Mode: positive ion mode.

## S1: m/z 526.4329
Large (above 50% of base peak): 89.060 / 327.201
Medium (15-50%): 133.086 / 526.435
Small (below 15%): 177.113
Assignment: Ion C27H60NO8+, likely [M+NH4]+ of C27H56O8; structure open. Confidence 0.98. Elutes at 6.6 min.
Candidates for C27H56O8 [M+NH4]+, with the chance of each: CCCCCCCCCCCCCOCCOCCOCCOCCOCCOCCOCCO 19%; CCCCCCCCCCCC(C)OCCOCCOCCOCCOCCOCCOCCO (in silico) 10%; none of these 71%
Peaks: 526.435 precursor; 327.201 C14H31O8+

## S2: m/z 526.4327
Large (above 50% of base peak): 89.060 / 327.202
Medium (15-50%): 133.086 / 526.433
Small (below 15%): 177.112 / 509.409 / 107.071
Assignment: Ion C27H60NO8+, likely [M+NH4]+ of C27H56O8; structure open. Class: Organooxygen compounds. Confidence 0.99. Elutes at 6.6 min.
Candidates for C27H56O8 [M+NH4]+, with the chance of each: CCCCCCCCCCCCCOCCOCCOCCOCCOCCOCCOCCO 19%; CCCCCCCCCCCC(C)OCCOCCOCCOCCOCCOCCOCCO (in silico) 10%; none of these 71%
Peaks: 526.433 precursor; 327.202 C14H31O8+; 107.071 C4H11O3+

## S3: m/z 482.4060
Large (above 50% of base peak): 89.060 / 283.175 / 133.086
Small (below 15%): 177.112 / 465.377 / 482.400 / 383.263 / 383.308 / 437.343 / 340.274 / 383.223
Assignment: Ion C25H56NO7+, likely [M+NH4]+ of C25H52O7; structure open. Class: Organooxygen compounds. Confidence 0.92. Elutes at 6.6 min.
Candidates for C25H52O7 [M+NH4]+, with the chance of each: CCCCCCCCCCCCCOCCOCCOCCOCCOCCOCCO 28%; CCCCCCCCCCCC(C)OCCOCCOCCOCCOCCOCCO (in silico) 6%; none of these 66%

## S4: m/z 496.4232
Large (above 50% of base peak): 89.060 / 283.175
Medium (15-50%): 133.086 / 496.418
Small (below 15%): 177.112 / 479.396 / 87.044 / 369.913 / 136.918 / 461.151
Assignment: Ion C26H58NO7+, likely [M+NH4]+ of C26H54O7; structure open. Class: Organooxygen compounds. Confidence 0.91. Elutes at 6.7 min.
Candidates for C26H54O7 [M+NH4]+, with the chance of each: 3,6,9,12,15,18-Hexaoxadotriacontan-1-ol, CCCCCCCCCCCCCCOCCOCCOCCOCCOCCOCCO 30%; CCCCCCCCCCCCC(C)OCCOCCOCCOCCOCCOCCO (in silico) 7%; none of these 63%
Peaks: 496.418 precursor; 479.396 C26H55O7+; 283.175 C12H27O7+

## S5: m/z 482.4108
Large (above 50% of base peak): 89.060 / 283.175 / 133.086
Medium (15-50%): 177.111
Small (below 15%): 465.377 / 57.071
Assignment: No confident match or formula. Elutes at 6.6 min.

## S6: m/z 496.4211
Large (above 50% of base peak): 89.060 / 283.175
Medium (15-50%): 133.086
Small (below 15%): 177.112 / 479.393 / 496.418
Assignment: Ion C26H58NO7+, likely [M+NH4]+ of C26H54O7; structure open. Class: Organooxygen compounds. Confidence 0.91. Elutes at 6.6 min.
Candidates for C26H54O7 [M+NH4]+, with the chance of each: 3,6,9,12,15,18-Hexaoxadotriacontan-1-ol, CCCCCCCCCCCCCCOCCOCCOCCOCCOCCOCCO 30%; CCCCCCCCCCCCC(C)OCCOCCOCCOCCOCCOCCO (in silico) 7%; none of these 63%
Peaks: 496.418 precursor; 283.175 C12H27O7+

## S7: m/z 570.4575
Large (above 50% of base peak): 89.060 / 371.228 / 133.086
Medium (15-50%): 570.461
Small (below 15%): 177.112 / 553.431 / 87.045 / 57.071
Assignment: Ion C29H64NO9+, likely [M+NH4]+ of C29H60O9; structure open. Class: Organooxygen compounds. Confidence 0.95. Elutes at 6.8 min.
Candidates for C29H60O9 [M+NH4]+, with the chance of each: CCCCCCCCCCCC(C)OCCOCCOCCOCCOCCOCCOCCOCCO 26%; CCCCCCCCCCCCCOCCOCCOCCOCCOCCOCCOCCOCCO 14%; CCCCCCCCCCC(CC)OCCOCCOCCOCCOCCOCCOCCOCCO (in silico) 4%; CCCCCCC(CCCCCC)OCCOCCOCCOCCOCCOCCOCCOCCO (in silico) 3%; none of these 53%
Peaks: 570.461 precursor; 553.431 C29H61O9+; 371.228 C16H35O9+; 177.112 C8H17O4+; 133.086 C6H13O3+; 89.060 C4H9O2+; 87.045 C4H7O2+

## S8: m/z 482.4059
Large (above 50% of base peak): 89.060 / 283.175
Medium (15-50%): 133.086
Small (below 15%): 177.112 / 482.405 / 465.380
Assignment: Ion C25H56NO7+, likely [M+NH4]+ of C25H52O7; structure open. Confidence 0.93. Elutes at 6.5 min.
Candidates for C25H52O7 [M+NH4]+, with the chance of each: CCCCCCCCCCCCCOCCOCCOCCOCCOCCOCCO 28%; CCCCCCCCCCCC(C)OCCOCCOCCOCCOCCOCCO (in silico) 6%; none of these 66%
Peaks: 482.405 precursor; 465.380 C25H53O7+; 283.175 C12H27O7+

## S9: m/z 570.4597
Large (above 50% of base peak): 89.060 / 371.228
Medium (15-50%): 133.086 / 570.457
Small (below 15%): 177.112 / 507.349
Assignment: Ion C29H64NO9+, likely [M+NH4]+ of C29H60O9; structure open. Class: Organooxygen compounds. Confidence 0.94. Elutes at 6.7 min.
Candidates for C29H60O9 [M+NH4]+, with the chance of each: CCCCCCCCCCCC(C)OCCOCCOCCOCCOCCOCCOCCOCCO 26%; CCCCCCCCCCCCCOCCOCCOCCOCCOCCOCCOCCOCCO 14%; CCCCCCCCCCC(CC)OCCOCCOCCOCCOCCOCCOCCOCCO (in silico) 4%; CCCCCCC(CCCCCC)OCCOCCOCCOCCOCCOCCOCCOCCO (in silico) 3%; none of these 53%
Peaks: 570.457 precursor; 371.228 C16H35O9+; 177.112 C8H17O4+; 133.086 C6H13O3+; 89.060 C4H9O2+

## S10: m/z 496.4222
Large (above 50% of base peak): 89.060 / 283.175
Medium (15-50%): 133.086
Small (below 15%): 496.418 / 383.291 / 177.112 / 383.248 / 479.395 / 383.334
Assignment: Ion C26H58NO7+, likely [M+NH4]+ of C26H54O7; structure open. Class: Organooxygen compounds. Confidence 0.90. Elutes at 6.5 min.
Candidates for C26H54O7 [M+NH4]+, with the chance of each: 3,6,9,12,15,18-Hexaoxadotriacontan-1-ol, CCCCCCCCCCCCCCOCCOCCOCCOCCOCCOCCO 30%; CCCCCCCCCCCCC(C)OCCOCCOCCOCCOCCOCCO (in silico) 7%; none of these 63%
Peaks: 496.418 precursor; 283.175 C12H27O7+

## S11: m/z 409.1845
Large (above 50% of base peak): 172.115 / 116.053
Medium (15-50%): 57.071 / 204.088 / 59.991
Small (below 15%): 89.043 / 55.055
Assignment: Unknown. Elutes at 6.7 min.

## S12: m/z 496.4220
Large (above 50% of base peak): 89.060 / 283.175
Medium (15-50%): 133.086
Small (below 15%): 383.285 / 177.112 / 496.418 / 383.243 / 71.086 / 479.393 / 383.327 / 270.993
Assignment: Ion C26H58NO7+, likely [M+NH4]+ of C26H54O7; structure open. Confidence 0.90. Elutes at 6.7 min.
Candidates for C26H54O7 [M+NH4]+, with the chance of each: 3,6,9,12,15,18-Hexaoxadotriacontan-1-ol, CCCCCCCCCCCCCCOCCOCCOCCOCCOCCOCCO 30%; CCCCCCCCCCCCC(C)OCCOCCOCCOCCOCCOCCO (in silico) 7%; none of these 63%
Peaks: 496.418 precursor; 283.175 C12H27O7+; 71.086 C5H11+

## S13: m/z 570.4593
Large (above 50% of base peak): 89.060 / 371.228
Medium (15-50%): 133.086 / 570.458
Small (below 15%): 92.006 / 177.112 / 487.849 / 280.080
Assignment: Ion C29H64NO9+, likely [M+NH4]+ of C29H60O9; structure open. Confidence 0.93. Elutes at 6.6 min.
Candidates for C29H60O9 [M+NH4]+, with the chance of each: CCCCCCCCCCCC(C)OCCOCCOCCOCCOCCOCCOCCOCCO 26%; CCCCCCCCCCCCCOCCOCCOCCOCCOCCOCCOCCOCCO 14%; CCCCCCCCCCC(CC)OCCOCCOCCOCCOCCOCCOCCOCCO (in silico) 4%; CCCCCCC(CCCCCC)OCCOCCOCCOCCOCCOCCOCCOCCO (in silico) 3%; none of these 53%
Peaks: 570.458 precursor; 371.228 C16H35O9+; 177.112 C8H17O4+; 133.086 C6H13O3+; 89.060 C4H9O2+

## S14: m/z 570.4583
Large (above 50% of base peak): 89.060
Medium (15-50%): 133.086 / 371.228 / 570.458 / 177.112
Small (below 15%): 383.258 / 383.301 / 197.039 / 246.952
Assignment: Ion C29H64NO9+, likely [M+NH4]+ of C29H60O9; structure open. Confidence 0.94. Elutes at 6.5 min.
Candidates for C29H60O9 [M+NH4]+, with the chance of each: CCCCCCCCCCCC(C)OCCOCCOCCOCCOCCOCCOCCOCCO 26%; CCCCCCCCCCCCCOCCOCCOCCOCCOCCOCCOCCOCCO 14%; CCCCCCCCCCC(CC)OCCOCCOCCOCCOCCOCCOCCOCCO (in silico) 4%; CCCCCCC(CCCCCC)OCCOCCOCCOCCOCCOCCOCCOCCO (in silico) 3%; none of these 53%
Peaks: 570.458 precursor; 371.228 C16H35O9+; 133.086 C6H13O3+; 89.060 C4H9O2+

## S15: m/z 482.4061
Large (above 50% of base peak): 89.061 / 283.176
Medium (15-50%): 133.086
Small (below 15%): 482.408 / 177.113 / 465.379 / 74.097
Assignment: Ion C25H56NO7+, likely [M+NH4]+ of C25H52O7; structure open. Class: Organooxygen compounds. Confidence 0.93. Elutes at 6.7 min.
Candidates for C25H52O7 [M+NH4]+, with the chance of each: CCCCCCCCCCCCCOCCOCCOCCOCCOCCOCCO 28%; CCCCCCCCCCCC(C)OCCOCCOCCOCCOCCOCCO (in silico) 6%; none of these 66%
Peaks: 482.408 precursor; 465.379 C25H53O7+; 283.176 C12H27O7+

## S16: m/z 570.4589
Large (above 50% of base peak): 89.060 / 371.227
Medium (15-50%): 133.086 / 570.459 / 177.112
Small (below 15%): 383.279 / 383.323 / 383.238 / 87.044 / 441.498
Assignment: Ion C29H64NO9+, likely [M+NH4]+ of C29H60O9; structure open. Class: Organooxygen compounds. Confidence 0.93. Elutes at 6.7 min.
Candidates for C29H60O9 [M+NH4]+, with the chance of each: CCCCCCCCCCCC(C)OCCOCCOCCOCCOCCOCCOCCOCCO 26%; CCCCCCCCCCCCCOCCOCCOCCOCCOCCOCCOCCOCCO 14%; CCCCCCCCCCC(CC)OCCOCCOCCOCCOCCOCCOCCOCCO (in silico) 4%; CCCCCCC(CCCCCC)OCCOCCOCCOCCOCCOCCOCCOCCO (in silico) 3%; none of these 53%
Peaks: 570.459 precursor; 371.227 C16H35O9+; 177.112 C8H17O4+; 133.086 C6H13O3+; 89.060 C4H9O2+

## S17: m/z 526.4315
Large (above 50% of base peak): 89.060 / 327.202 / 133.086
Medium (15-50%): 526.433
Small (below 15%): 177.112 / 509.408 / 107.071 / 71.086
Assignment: Ion C27H60NO8+, likely [M+NH4]+ of C27H56O8; structure open. Class: Organooxygen compounds. Confidence 0.99. Elutes at 6.8 min.
Candidates for C27H56O8 [M+NH4]+, with the chance of each: CCCCCCCCCCCCCOCCOCCOCCOCCOCCOCCOCCO 19%; CCCCCCCCCCCC(C)OCCOCCOCCOCCOCCOCCOCCO (in silico) 10%; none of these 71%
Peaks: 526.433 precursor; 509.408 C27H57O8+; 327.202 C14H31O8+

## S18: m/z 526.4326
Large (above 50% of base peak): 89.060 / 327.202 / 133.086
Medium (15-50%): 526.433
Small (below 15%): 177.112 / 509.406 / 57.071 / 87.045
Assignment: Ion C27H60NO8+, likely [M+NH4]+ of C27H56O8; structure open. Confidence 0.99. Elutes at 6.8 min.
Candidates for C27H56O8 [M+NH4]+, with the chance of each: CCCCCCCCCCCCCOCCOCCOCCOCCOCCOCCOCCO 19%; CCCCCCCCCCCC(C)OCCOCCOCCOCCOCCOCCOCCO (in silico) 10%; none of these 71%
Peaks: 526.433 precursor; 509.406 C27H57O8+; 327.202 C14H31O8+; 57.071 C4H9+

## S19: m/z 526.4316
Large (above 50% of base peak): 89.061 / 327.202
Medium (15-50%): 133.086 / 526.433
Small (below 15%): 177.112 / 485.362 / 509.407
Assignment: Ion C27H60NO8+, likely [M+NH4]+ of C27H56O8; structure open. Class: Organooxygen compounds. Confidence 0.97. Elutes at 6.7 min.
Candidates for C27H56O8 [M+NH4]+, with the chance of each: CCCCCCCCCCCCCOCCOCCOCCOCCOCCOCCOCCO 19%; CCCCCCCCCCCC(C)OCCOCCOCCOCCOCCOCCOCCO (in silico) 10%; none of these 71%
Peaks: 526.433 precursor; 509.407 C27H57O8+; 327.202 C14H31O8+

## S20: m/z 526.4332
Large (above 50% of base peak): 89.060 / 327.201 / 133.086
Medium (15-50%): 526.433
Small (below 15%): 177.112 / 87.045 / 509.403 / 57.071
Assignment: Ion C27H60NO8+, likely [M+NH4]+ of C27H56O8; structure open. Class: Organooxygen compounds. Confidence 0.99. Elutes at 6.7 min.
Candidates for C27H56O8 [M+NH4]+, with the chance of each: CCCCCCCCCCCCCOCCOCCOCCOCCOCCOCCOCCO 19%; CCCCCCCCCCCC(C)OCCOCCOCCOCCOCCOCCOCCO (in silico) 10%; none of these 71%
Peaks: 526.433 precursor; 327.201 C14H31O8+; 87.045 C4H7O2+

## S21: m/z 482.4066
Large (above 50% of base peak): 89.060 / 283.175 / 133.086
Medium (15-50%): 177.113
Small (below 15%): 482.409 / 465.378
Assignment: Ion C25H56NO7+, likely [M+NH4]+ of C25H52O7; structure open. Class: Organooxygen compounds. Confidence 0.93. Elutes at 6.5 min.
Candidates for C25H52O7 [M+NH4]+, with the chance of each: CCCCCCCCCCCCCOCCOCCOCCOCCOCCOCCO 28%; CCCCCCCCCCCC(C)OCCOCCOCCOCCOCCOCCO (in silico) 6%; none of these 66%
Peaks: 482.409 precursor; 465.378 C25H53O7+; 283.175 C12H27O7+

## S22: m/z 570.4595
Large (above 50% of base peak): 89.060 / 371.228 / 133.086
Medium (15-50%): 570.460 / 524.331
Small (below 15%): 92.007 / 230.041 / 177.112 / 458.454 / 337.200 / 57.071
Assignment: Ion C29H64NO9+, likely [M+NH4]+ of C29H60O9; structure open. Class: Organooxygen compounds. Confidence 0.92. Elutes at 6.6 min.
Candidates for C29H60O9 [M+NH4]+, with the chance of each: CCCCCCCCCCCC(C)OCCOCCOCCOCCOCCOCCOCCOCCO 26%; CCCCCCCCCCCCCOCCOCCOCCOCCOCCOCCOCCOCCO 14%; CCCCCCCCCCC(CC)OCCOCCOCCOCCOCCOCCOCCOCCO (in silico) 4%; CCCCCCC(CCCCCC)OCCOCCOCCOCCOCCOCCOCCOCCO (in silico) 3%; none of these 53%
Peaks: 570.460 precursor; 371.228 C16H35O9+; 177.112 C8H17O4+; 133.086 C6H13O3+; 89.060 C4H9O2+

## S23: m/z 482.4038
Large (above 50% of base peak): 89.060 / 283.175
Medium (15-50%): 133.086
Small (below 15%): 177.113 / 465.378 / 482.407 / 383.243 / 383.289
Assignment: Ion C25H56NO7+, likely [M+NH4]+ of C25H52O7; structure open. Class: Organooxygen compounds. Confidence 0.92. Elutes at 6.8 min.
Candidates for C25H52O7 [M+NH4]+, with the chance of each: CCCCCCCCCCCCCOCCOCCOCCOCCOCCOCCO 28%; CCCCCCCCCCCC(C)OCCOCCOCCOCCOCCOCCO (in silico) 6%; none of these 66%
Peaks: 482.407 precursor; 465.378 C25H53O7+; 283.175 C12H27O7+

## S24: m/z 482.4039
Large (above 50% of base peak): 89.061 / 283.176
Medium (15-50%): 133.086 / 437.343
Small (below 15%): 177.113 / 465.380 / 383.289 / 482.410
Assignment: Ion C25H56NO7+, likely [M+NH4]+ of C25H52O7; structure open. Class: Organooxygen compounds. Confidence 0.90. Elutes at 6.7 min.
Candidates for C25H52O7 [M+NH4]+, with the chance of each: CCCCCCCCCCCCCOCCOCCOCCOCCOCCOCCO 28%; CCCCCCCCCCCC(C)OCCOCCOCCOCCOCCOCCO (in silico) 6%; none of these 66%
Peaks: 482.410 precursor; 465.380 C25H53O7+; 283.176 C12H27O7+

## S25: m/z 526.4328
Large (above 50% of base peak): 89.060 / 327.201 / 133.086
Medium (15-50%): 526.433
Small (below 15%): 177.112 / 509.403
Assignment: Ion C27H60NO8+, likely [M+NH4]+ of C27H56O8; structure open. Class: Organooxygen compounds. Confidence 0.98. Elutes at 6.5 min.
Candidates for C27H56O8 [M+NH4]+, with the chance of each: CCCCCCCCCCCCCOCCOCCOCCOCCOCCOCCOCCO 19%; CCCCCCCCCCCC(C)OCCOCCOCCOCCOCCOCCOCCO (in silico) 10%; none of these 71%
Peaks: 526.433 precursor; 327.201 C14H31O8+

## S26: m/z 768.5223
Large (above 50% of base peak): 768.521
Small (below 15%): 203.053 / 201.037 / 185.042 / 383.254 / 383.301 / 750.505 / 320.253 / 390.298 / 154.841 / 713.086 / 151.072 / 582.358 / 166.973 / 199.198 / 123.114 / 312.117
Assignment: Unassigned. Elutes at 6.6 min.

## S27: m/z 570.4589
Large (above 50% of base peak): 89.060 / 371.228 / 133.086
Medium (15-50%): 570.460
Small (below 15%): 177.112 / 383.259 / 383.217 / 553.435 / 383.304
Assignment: Ion C29H64NO9+, likely [M+NH4]+ of C29H60O9; structure open. Class: Organooxygen compounds. Confidence 0.93. Elutes at 6.8 min.
Candidates for C29H60O9 [M+NH4]+, with the chance of each: CCCCCCCCCCCC(C)OCCOCCOCCOCCOCCOCCOCCOCCO 26%; CCCCCCCCCCCCCOCCOCCOCCOCCOCCOCCOCCOCCO 14%; CCCCCCCCCCC(CC)OCCOCCOCCOCCOCCOCCOCCOCCO (in silico) 4%; CCCCCCC(CCCCCC)OCCOCCOCCOCCOCCOCCOCCOCCO (in silico) 3%; none of these 53%
Peaks: 570.460 precursor; 553.435 C29H61O9+; 371.228 C16H35O9+; 177.112 C8H17O4+; 133.086 C6H13O3+; 89.060 C4H9O2+

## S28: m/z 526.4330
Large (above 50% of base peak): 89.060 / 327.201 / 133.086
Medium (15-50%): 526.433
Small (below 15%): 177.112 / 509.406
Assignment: Ion C27H60NO8+, likely [M+NH4]+ of C27H56O8; structure open. Class: Organooxygen compounds. Confidence 0.99. Elutes at 6.7 min.
Candidates for C27H56O8 [M+NH4]+, with the chance of each: CCCCCCCCCCCCCOCCOCCOCCOCCOCCOCCOCCO 19%; CCCCCCCCCCCC(C)OCCOCCOCCOCCOCCOCCOCCO (in silico) 10%; none of these 71%
Peaks: 526.433 precursor; 509.406 C27H57O8+; 327.201 C14H31O8+

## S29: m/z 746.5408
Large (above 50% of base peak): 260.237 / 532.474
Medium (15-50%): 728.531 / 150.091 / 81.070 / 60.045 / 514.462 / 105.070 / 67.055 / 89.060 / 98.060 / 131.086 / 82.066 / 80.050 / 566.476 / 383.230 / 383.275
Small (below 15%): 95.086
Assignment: Level 4: C40H75NO11 | [M+H]+. Elutes at 6.8 min.
Peaks: 728.531 C40H74NO10+; 532.474 C34H62NO3+; 383.275 C29H35+; 383.230 C17H35O9+; 260.237 C18H30N+; 150.091 C9H12NO+; 131.086 C10H11+; 105.070 C8H9+; 98.060 C5H8NO+; 95.086 C7H11+; 82.066 C5H8N+; 81.070 C6H9+; 80.050 C5H6N+; 67.055 C5H7+; 60.045 C2H6NO+

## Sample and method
Organism: Antidesma acidum
Mass spectrometer: Q Exactive
Study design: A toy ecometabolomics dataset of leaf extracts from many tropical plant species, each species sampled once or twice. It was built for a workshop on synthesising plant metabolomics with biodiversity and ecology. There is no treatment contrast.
Extract: ethyl acetate (100%)
Method: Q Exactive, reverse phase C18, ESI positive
Material: leaves
Project: sdiv ecometabolomics toydataset
